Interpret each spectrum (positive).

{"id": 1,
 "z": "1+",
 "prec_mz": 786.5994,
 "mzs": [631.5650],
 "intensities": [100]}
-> Composition C44H85NO8P+; not identified further. RT = 8.8 min Energy setting: 35.

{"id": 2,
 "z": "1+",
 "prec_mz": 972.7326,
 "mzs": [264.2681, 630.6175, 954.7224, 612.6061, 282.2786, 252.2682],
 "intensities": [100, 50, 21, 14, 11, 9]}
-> Fragment formulas: 954.7224 C54H100NO12+, 630.6175 C42H80NO2+, 612.6061 C42H78NO+, 264.2681 C18H34N+. Likely formula C54H101NO13 ([M+H]+, ion C54H102NO13+). RT = 8.9 min Energy setting: 35.

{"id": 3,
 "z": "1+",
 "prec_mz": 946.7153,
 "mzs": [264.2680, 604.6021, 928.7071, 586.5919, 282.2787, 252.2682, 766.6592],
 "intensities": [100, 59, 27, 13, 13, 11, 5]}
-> Likely formula C52H99NO13 ([M+H]+, ion C52H100NO13+). RT = 8.9 min Energy setting: 35.

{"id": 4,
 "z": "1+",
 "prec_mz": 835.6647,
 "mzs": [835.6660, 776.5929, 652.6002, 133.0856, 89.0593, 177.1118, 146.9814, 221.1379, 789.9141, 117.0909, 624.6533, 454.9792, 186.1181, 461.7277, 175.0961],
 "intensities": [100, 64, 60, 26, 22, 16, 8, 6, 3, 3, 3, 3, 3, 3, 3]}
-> Fragment formulas: 776.5929 C44H84NNaO6P+, 146.9814 C2H5NaO4P+, 117.0909 C6H13O2+. [M+Na]+ of SM 42:2;O2, C47H93N2O6P. RT = 9.0 min Energy setting: 35.

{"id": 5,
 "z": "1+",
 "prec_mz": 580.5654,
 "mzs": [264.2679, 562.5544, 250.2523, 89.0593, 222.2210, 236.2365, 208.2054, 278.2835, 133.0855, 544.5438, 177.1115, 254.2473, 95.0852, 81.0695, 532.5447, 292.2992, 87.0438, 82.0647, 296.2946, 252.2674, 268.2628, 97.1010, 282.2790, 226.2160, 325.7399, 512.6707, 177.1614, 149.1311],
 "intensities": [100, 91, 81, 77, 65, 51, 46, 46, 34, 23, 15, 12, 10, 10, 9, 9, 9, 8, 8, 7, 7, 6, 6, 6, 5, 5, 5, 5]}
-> Fragment formulas: 562.5544 C37H72NO2+, 264.2679 C18H34N+, 250.2523 C17H32N+, 236.2365 C16H30N+, 222.2210 C15H28N+, 208.2054 C14H26N+. Likely formula C37H73NO3 ([M+H]+, ion C37H74NO3+). RT = 9.0 min Energy setting: 35.

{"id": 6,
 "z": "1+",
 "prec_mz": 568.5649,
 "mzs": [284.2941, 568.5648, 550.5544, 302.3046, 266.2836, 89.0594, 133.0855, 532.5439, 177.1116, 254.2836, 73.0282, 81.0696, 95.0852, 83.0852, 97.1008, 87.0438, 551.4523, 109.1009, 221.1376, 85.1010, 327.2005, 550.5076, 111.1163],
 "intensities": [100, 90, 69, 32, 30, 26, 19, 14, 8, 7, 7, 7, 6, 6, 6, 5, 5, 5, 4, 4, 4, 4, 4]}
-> The precursor loses H2O (water) to 550.5544. C36H73NO3, [M+H]+: Cer 36:0;O2 or an isomer (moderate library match). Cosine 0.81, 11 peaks. RT = 9.0 min Energy setting: 35.

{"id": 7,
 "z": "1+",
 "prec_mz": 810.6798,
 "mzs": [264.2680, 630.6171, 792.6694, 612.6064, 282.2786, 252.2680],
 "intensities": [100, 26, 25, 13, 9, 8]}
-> Assigned ions: 630.6171 C42H80NO2+, 264.2680 C18H34N+. Fragments are those of a hexosylceramide. Mass fits HexCer 18:1;O2/24:1, C48H91NO8, as [M+H]+. RT = 9.2 min Energy setting: 35.

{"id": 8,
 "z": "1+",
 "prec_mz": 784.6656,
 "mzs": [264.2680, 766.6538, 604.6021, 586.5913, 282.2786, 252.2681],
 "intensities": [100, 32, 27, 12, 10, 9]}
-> hexosylceramide; HexCer 18:1;O2/22:0; C46H89NO8; [M+H]+. RT = 9.2 min Energy setting: 35.

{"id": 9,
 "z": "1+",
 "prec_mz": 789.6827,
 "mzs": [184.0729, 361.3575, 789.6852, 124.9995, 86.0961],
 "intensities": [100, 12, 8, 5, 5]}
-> Fragments: 184.0729 C5H15NO4P+, 124.9995 C2H6O4P+, 86.0961 C5H12N+. Lipid: SM 40:0;O2 (C45H93N2O6P, [M+H]+). RT = 9.3 min Energy setting: 35.

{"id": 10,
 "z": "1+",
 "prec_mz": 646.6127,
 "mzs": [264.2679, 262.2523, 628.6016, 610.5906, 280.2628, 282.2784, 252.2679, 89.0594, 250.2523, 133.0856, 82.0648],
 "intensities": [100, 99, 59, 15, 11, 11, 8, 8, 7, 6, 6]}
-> Fragment formulas: 628.6016 C42H78NO2+, 610.5906 C42H76NO+, 282.2784 C18H36NO+, 280.2628 C18H34NO+, 264.2679 C18H34N+, 262.2523 C18H32N+. Level 3: Cer 42:3;O2 | C42H79NO3 | [M+H]+. RT = 9.3 min Energy setting: 35.

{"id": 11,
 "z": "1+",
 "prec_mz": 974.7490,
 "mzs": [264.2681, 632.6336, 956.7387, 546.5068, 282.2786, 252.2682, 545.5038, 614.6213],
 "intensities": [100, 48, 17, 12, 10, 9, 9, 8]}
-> Diagnostic: 264.2681 d18:1 sphingoid base. Level 3: C54H103NO13 | [M+H]+ | Hex2Cer 18:1;O2/24:0 or isomer. RT = 9.5 min Energy setting: 35.

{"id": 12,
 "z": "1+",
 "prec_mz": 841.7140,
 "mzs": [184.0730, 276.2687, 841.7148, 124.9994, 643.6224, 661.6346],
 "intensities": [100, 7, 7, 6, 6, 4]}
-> Main product ions: 276.2687 C19H34N+, 184.0730 C5H15NO4P+, 124.9994 C2H6O4P+. Level 3: SM 44:2;O2 | C49H97N2O6P | [M+H]+. RT = 9.6 min Energy setting: 35.

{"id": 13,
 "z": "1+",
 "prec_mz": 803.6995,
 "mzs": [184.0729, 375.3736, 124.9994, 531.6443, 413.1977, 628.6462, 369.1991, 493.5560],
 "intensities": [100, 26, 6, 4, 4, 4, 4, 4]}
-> Fragments: 184.0729 C5H15NO4P+, 124.9994 C2H6O4P+. Lipid: SM 41:0;O2 (C46H95N2O6P, [M+H]+). RT = 9.6 min Energy setting: 35.

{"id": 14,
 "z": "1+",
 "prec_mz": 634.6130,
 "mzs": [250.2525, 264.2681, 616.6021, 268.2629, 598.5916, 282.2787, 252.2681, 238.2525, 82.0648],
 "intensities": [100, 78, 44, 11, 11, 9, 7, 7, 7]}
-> Fragments: 616.6021 C41H78NO2+, 598.5916 C41H76NO+, 282.2787 C18H36NO+, 268.2629 C17H34NO+, 264.2681 C18H34N+, 250.2525 C17H32N+. Cer 41:2;O2, C41H79NO3, [M+H]+; ceramide by its class-specific fragments. RT = 9.6 min Energy setting: 35.

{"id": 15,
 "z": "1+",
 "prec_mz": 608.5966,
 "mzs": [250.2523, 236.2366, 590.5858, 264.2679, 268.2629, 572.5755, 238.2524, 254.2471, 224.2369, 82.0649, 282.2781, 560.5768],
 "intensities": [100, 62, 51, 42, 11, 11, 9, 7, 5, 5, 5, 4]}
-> [M+H]+ of Cer 39:1;O2, C39H77NO3 (rule-based lipid annotation). RT = 9.6 min Energy setting: 35.

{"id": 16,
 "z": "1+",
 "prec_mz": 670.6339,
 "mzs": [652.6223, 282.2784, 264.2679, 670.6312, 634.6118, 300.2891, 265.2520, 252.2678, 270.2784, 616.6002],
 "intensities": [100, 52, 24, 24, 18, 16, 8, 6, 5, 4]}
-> Assigned ions: 652.6223 C41H82NO4+, 634.6118 C41H80NO3+, 300.2891 C18H38NO2+, 282.2784 C18H36NO+, 265.2520 C18H33O+, 264.2679 C18H34N+. Likely formula C41H83NO5 ([M+H]+, ion C41H84NO5+). RT = 9.7 min Energy setting: 35.

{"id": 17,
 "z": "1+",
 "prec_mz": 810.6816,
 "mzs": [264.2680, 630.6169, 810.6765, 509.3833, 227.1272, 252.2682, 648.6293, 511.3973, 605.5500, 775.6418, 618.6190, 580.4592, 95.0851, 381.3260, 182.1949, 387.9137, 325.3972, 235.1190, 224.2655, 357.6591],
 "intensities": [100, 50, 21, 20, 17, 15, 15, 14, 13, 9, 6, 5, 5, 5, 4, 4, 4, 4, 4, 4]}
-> Assigned ions: 630.6169 C42H80NO2+, 509.3833 C30H53O6+, 264.2680 C18H34N+, 227.1272 C12H19O4+. Head-group and chain ions give hexosylceramide: HexCer 18:1;O2/24:1, C48H91NO8, [M+H]+. RT = 9.7 min Energy setting: 35.

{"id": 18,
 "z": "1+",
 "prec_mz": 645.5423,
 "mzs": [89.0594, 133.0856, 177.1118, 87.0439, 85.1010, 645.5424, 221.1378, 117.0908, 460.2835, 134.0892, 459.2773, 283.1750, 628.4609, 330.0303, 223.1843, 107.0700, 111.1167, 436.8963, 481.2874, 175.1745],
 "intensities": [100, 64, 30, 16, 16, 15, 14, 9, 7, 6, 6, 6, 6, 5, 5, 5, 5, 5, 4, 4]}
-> Ion formula probably C39H74NaO5+. RT = 9.8 min Energy setting: 35.

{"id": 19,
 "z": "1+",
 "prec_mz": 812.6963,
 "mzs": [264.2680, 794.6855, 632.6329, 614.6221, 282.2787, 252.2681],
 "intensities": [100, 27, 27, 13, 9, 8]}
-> Fragments: 794.6855 C48H92NO7+, 632.6329 C42H82NO2+, 614.6221 C42H80NO+, 264.2680 C18H34N+. [M+H]+ of HexCer 18:1;O2/24:0, C48H93NO8 (rule-based lipid annotation). RT = 9.8 min Energy setting: 35.

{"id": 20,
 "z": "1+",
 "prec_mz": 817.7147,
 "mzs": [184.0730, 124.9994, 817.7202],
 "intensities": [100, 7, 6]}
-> Main product ions: 184.0730 C5H15NO4P+, 124.9994 C2H6O4P+. Fragments are those of a sphingomyelin. Mass fits SM 42:0;O2, C47H97N2O6P, as [M+H]+. Sum composition; the individual chains are not resolved. RT = 9.9 min Energy setting: 35.

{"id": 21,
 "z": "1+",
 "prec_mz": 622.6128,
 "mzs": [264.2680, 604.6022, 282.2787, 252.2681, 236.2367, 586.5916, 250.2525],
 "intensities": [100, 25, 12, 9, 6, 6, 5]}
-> Assigned ions: 604.6022 C40H78NO2+, 282.2787 C18H36NO+, 264.2680 C18H34N+, 252.2681 C17H34N+. Level 3: Cer 18:1;O2/22:0 | C40H79NO3 | [M+H]+. RT = 9.9 min Energy setting: 35.

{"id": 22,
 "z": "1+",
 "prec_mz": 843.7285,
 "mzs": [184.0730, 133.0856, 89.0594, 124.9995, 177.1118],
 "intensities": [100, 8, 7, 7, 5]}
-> Fragment formulas: 184.0730 C5H15NO4P+, 124.9995 C2H6O4P+. [M+H]+ of SM 44:1;O2, C49H99N2O6P. RT = 10.2 min Energy setting: 35.

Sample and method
Organism or sample type: Homo sapiens
Instrument: Obitrap ID-X Tribrid
Decomposition stage: Skeletonised
Method: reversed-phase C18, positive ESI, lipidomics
Clinical group: deceased body donor
Material: tibial bone
Time: 219 days post-mortem
Dataset: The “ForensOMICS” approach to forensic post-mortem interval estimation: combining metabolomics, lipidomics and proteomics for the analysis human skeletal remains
